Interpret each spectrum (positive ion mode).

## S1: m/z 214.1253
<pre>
• 57.069 — 3
• 71.085 — 8 "C5H11+"
• 102.000 — 81 "C3H4NOS+"
• 214.125 — 100 "precursor"
</pre>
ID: [M+H]+ of C11H19NOS: Octhilinone, CCCCCCCCn1sccc1=O. RT = 8.3 min.
Ranked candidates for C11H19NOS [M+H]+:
Octhilinone, CCCCCCCCn1sccc1=O: 97%
other: 3%

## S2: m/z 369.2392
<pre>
• 57.069 — 6 "C4H9+"
• 71.085 — 13 "C5H11+"
• 85.100 — 11 "C6H13+"
• 89.059 — 19 "C4H9O2+"
• 98.983 — 60 "H4O4P+"
• 124.999 — 6 "C2H6O4P+"
• 169.025 — 3
• 187.036 — 100 "C4H12O6P+"
• 324.324 — 8
• 369.242 — 5 "precursor"
</pre>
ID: Ion C17H38O6P+, likely [M+H]+ of C17H37O6P; structure open. Likely class: Organic phosphoric acids and derivatives. RT = 9.5 min.
Ranked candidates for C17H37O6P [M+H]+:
2-(2-tridecoxyethoxy)ethyl dihydrogen phosphate, CCCCCCCCCCCCCOCCOCCOP(=O)(O)O: 23%
2-[2-(11-methyldodecoxy)ethoxy]ethyl dihydrogen phosphate, CC(C)CCCCCCCCCCOCCOCCOP(=O)(O)O: 13%
other: 64%

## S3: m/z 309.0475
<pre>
• 81.069 — 2 "C6H9+"
• 95.085 — 1
• 109.064 — 3 "C7H9O+"
• 159.079 — 3 "C11H11O+"
• 160.087 — 1
• 173.095 — 41 "C12H13O+"
• 174.103 — 5 "C12H14O+•"
• 187.110 — 2 "C13H15O+"
• 201.126 — 17 "C14H17O+"
• 202.134 — 7 "C14H18O+•"
• 212.118 — 2
• 212.990 — 2 "C9H10BrO+ loss of C6H8O"
• 215.105 — 31 "C14H15O2+ loss of CH3Br"
• 229.121 — 30 "C15H17O2+ loss of HBr"
• 230.129 — 35 "C15H18O2+•"
• 291.035 — 2 "C15H16BrO+ loss of H2O"
• 309.045 — 100 "precursor"
</pre>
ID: Best ion formula, uncertain: C15H18BrO2+. RT = 8.4 min

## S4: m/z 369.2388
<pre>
• 57.069 — 8 "C4H9+"
• 71.085 — 14 "C5H11+"
• 85.100 — 12 "C6H13+"
• 89.059 — 17 "C4H9O2+"
• 98.983 — 52 "H4O4P+"
• 124.999 — 5 "C2H6O4P+"
• 187.035 — 100 "C4H12O6P+"
• 369.239 — 11 "precursor"
</pre>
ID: Ion C17H38O6P+, likely [M+H]+ of C17H37O6P; structure open. Likely class: Organic phosphoric acids and derivatives. RT = 9.2 min.
Ranked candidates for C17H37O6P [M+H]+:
2-(2-tridecoxyethoxy)ethyl dihydrogen phosphate, CCCCCCCCCCCCCOCCOCCOP(=O)(O)O: 23%
2-[2-(11-methyldodecoxy)ethoxy]ethyl dihydrogen phosphate, CC(C)CCCCCCCCCCOCCOCCOP(=O)(O)O: 13%
other: 64%

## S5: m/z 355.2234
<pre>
• 57.069 — 21 "C4H9+"
• 69.069 — 4
• 71.085 — 37 "C5H11+"
• 73.064 — 7 "C4H9O+"
• 83.085 — 4 "C6H11+"
• 85.100 — 35 "C6H13+"
• 89.059 — 67 "C4H9O2+"
• 97.100 — 7 "C7H13+"
• 98.983 — 86 "H4O4P+"
• 99.116 — 3
• 111.116 — 3
• 116.994 — 3
• 124.999 — 22 "C2H6O4P+"
• 169.025 — 10 "C4H10O5P+"
• 187.035 — 100 "C4H12O6P+"
• 235.095 — 6
• 355.224 — 11 "precursor"
</pre>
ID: Ion C16H36O6P+, likely [M+H]+ of C16H35O6P; structure open. RT = 9.3 min.
Ranked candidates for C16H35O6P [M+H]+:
2-(2-dodecoxyethoxy)ethyl dihydrogen phosphate, CCCCCCCCCCCCOCCOCCOP(=O)(O)O: 46%
other: 54%

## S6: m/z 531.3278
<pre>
• 57.069 — 8 "C4H9+"
• 71.085 — 16 "C5H11+"
• 85.101 — 15 "C6H13+"
• 89.059 — 49 "C4H9O2+"
• 98.983 — 4
• 124.999 — 100 "C2H6O4P+"
• 133.085 — 28 "C6H13O3+"
• 169.025 — 72 "C4H10O5P+"
• 170.029 — 4
• 177.111 — 11 "C8H17O4+"
• 187.036 — 5 "C4H12O6P+"
• 213.051 — 17 "C6H14O6P+"
• 231.062 — 8 "C6H16O7P+"
• 257.077 — 13 "C8H18O7P+"
• 275.088 — 6 "C8H20O8P+"
• 301.104 — 5 "C10H22O8P+"
• 319.114 — 4 "C10H24O9P+"
• 363.140 — 8 "C12H28O10P+"
</pre>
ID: Ion C24H52O10P+, likely [M+H]+ of C24H51O10P; structure open. Likely class: Organic phosphoric acids and derivatives. RT = 9.7 min.
Ranked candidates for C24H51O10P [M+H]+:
CCCCCCCCCCCCOCCOCCOCCOCCOCCOCCOP(=O)(O)O (in silico): 21%
other: 79%

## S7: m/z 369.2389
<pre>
• 57.069 — 6 "C4H9+"
• 71.085 — 13 "C5H11+"
• 85.100 — 13 "C6H13+"
• 89.059 — 18 "C4H9O2+"
• 98.983 — 57 "H4O4P+"
• 124.999 — 6 "C2H6O4P+"
• 187.035 — 100 "C4H12O6P+"
• 324.324 — 5
• 369.239 — 3 "precursor"
</pre>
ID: Ion C17H38O6P+, likely [M+H]+ of C17H37O6P; structure open. Likely class: Organic phosphoric acids and derivatives. RT = 9.4 min.
Ranked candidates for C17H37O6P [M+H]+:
2-(2-tridecoxyethoxy)ethyl dihydrogen phosphate, CCCCCCCCCCCCCOCCOCCOP(=O)(O)O: 23%
2-[2-(11-methyldodecoxy)ethoxy]ethyl dihydrogen phosphate, CC(C)CCCCCCCCCCOCCOCCOP(=O)(O)O: 13%
other: 64%

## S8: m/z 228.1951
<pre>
• 81.069 — 18 "C6H9+"
• 83.085 — 23 "C6H11+"
• 95.085 — 57 "C7H11+"
• 97.100 — 25 "C7H13+"
• 109.100 — 54 "C8H13+"
• 111.080 — 12 "C7H11O+"
• 119.085 — 13 "C9H11+"
• 123.116 — 9 "C9H15+"
• 133.100 — 19 "C10H13+ loss of C3H13NO2"
• 135.116 — 8 "C10H15+ loss of C3H11NO2"
• 137.095 — 11
• 147.116 — 13 "C11H15+ loss of C2H11NO2"
• 151.147 — 15 "C11H19+ loss of C2H7NO2"
• 175.147 — 100 "C13H19+ loss of 2 H2O + NH3"
• 193.157 — 52 "C13H21O+ loss of H2O + NH3"
• 210.184 — 50 "C13H24NO+ loss of H2O"
• 211.168 — 18 "C13H23O2+ loss of NH3"
• 228.194 — 40 "precursor"
</pre>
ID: The ion is C13H26NO2+. RT = 8.2 min

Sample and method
Source given for the study: environmental samples
Mass spectrometer: LTQ Orbitrap Elite
Study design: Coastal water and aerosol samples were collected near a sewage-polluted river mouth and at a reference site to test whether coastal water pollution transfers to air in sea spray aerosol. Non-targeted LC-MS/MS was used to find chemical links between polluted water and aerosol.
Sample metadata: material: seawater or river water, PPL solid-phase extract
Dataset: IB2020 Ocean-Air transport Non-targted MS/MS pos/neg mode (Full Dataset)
